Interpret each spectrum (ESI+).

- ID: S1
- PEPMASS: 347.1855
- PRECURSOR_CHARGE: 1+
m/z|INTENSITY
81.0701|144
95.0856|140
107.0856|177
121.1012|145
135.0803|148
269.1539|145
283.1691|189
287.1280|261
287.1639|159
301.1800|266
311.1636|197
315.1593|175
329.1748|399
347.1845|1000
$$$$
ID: The ion is C20H27O5+. It comes off at 522 s.
Peaks: 81.0701 C6H9+; 95.0856 C7H11+; 107.0856 C8H11+; 121.1012 C9H13+; 135.0803 C9H11O+; 269.1539 C18H21O2+ loss of C2H6O3; 283.1691 C19H23O2+ loss of CH2O2 + H2O; 287.1280 C17H19O4+ loss of C3H8O; 287.1639 C18H23O3+ loss of C2H4O2; 301.1800 C19H25O3+ loss of CH2O2; 311.1636 C20H23O3+ loss of 2 H2O; 315.1593 C19H23O4+ loss of CH4O; 329.1748 C20H25O4+ loss of H2O; 347.1845 precursor

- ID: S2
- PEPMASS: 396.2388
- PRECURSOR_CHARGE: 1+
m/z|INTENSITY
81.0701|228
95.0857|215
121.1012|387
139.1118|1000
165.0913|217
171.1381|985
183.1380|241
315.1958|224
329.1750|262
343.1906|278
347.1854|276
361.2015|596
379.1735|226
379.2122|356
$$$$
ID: Ion C21H34NO6+, likely [M+NH4]+ of C21H30O6; structure open. It comes off at 523 s.
Peaks: 81.0701 C6H9+; 95.0857 C7H11+; 121.1012 C9H13+; 139.1118 C9H15O+; 165.0913 C10H13O2+; 171.1381 C10H19O2+; 183.1380 C11H19O2+; 315.1958 C20H27O3+ loss of CH7NO3; 329.1750 C20H25O4+ loss of CH9NO2; 343.1906 C21H27O4+ loss of 2 H2O + NH3; 347.1854 C20H27O5+ loss of CH7NO; 361.2015 C21H29O5+ loss of H2O + NH3; 379.2122 C21H31O6+ loss of NH3

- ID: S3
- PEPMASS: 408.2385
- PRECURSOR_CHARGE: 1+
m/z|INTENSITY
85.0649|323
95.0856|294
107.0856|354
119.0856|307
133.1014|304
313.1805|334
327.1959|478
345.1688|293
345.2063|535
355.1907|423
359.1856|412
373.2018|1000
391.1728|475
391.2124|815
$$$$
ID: Ion C22H34NO6+, likely [M+NH4]+ of C22H30O6; structure open. It comes off at 523 s.
Peaks: 85.0649 C5H9O+; 95.0856 C7H11+; 107.0856 C8H11+; 119.0856 C9H11+; 133.1014 C10H13+; 313.1805 C20H25O3+ loss of C2H9NO3; 327.1959 C21H27O3+ loss of CH7NO3; 345.2063 C21H29O4+ loss of CH5NO2; 355.1907 C22H27O4+ loss of 2 H2O + NH3; 359.1856 C21H27O5+ loss of CH7NO; 373.2018 C22H29O5+ loss of H2O + NH3; 391.2124 C22H31O6+ loss of NH3

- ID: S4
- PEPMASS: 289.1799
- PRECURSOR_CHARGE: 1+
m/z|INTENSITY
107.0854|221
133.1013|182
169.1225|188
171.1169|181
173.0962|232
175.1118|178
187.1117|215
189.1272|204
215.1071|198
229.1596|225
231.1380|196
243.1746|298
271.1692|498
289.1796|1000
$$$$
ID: The ion is C18H25O3+. It comes off at 523 s.
Peaks: 107.0854 C8H11+ loss of C10H14O3; 133.1013 C10H13+ loss of C8H12O3; 169.1225 C10H17O2+ loss of C8H8O; 171.1169 C13H15+ loss of C5H10O3; 173.0962 C12H13O+ loss of C6H12O2; 175.1118 C12H15O+ loss of C6H10O2; 187.1117 C13H15O+ loss of C5H10O2; 189.1272 C13H17O+ loss of C5H8O2; 215.1071 C14H15O2+ loss of C4H10O; 229.1596 C16H21O+ loss of C2H4O2; 231.1380 C15H19O2+ loss of C3H6O; 243.1746 C17H23O+ loss of CH2O2; 271.1692 C18H23O2+ loss of H2O; 289.1796 precursor
Chance of each structure for C18H24O3 [M+H]+: CC(=O)C=CC=C(C)C=CC1=C(C)C(=O)C(O)CC1(C)C 0.42; other 0.58

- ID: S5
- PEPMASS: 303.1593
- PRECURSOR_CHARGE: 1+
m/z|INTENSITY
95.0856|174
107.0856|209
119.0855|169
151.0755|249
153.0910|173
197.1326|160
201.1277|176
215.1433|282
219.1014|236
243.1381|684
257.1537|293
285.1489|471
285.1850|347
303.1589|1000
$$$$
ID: The ion is C18H23O4+. It comes off at 524 s.
Peaks: 95.0856 C7H11+; 107.0856 C8H11+ loss of C10H12O4; 119.0855 C9H11+ loss of C9H12O4; 151.0755 C9H11O2+ loss of C9H12O2; 153.0910 C9H13O2+ loss of C9H10O2; 197.1326 C15H17+ loss of C3H6O4; 201.1277 C14H17O+ loss of C4H6O3; 215.1433 C15H19O+ loss of C3H4O3; 219.1014 C13H15O3+ loss of C5H8O; 243.1381 C16H19O2+ loss of C2H4O2; 257.1537 C17H21O2+ loss of CH2O2; 285.1489 C18H21O3+ loss of H2O; 303.1589 precursor

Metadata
Source given for the study: Ocean Environmental Samples
Instrument: Q Exactive
Method: Q Exactive
Dataset: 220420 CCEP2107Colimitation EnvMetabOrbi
Tags: Ocean
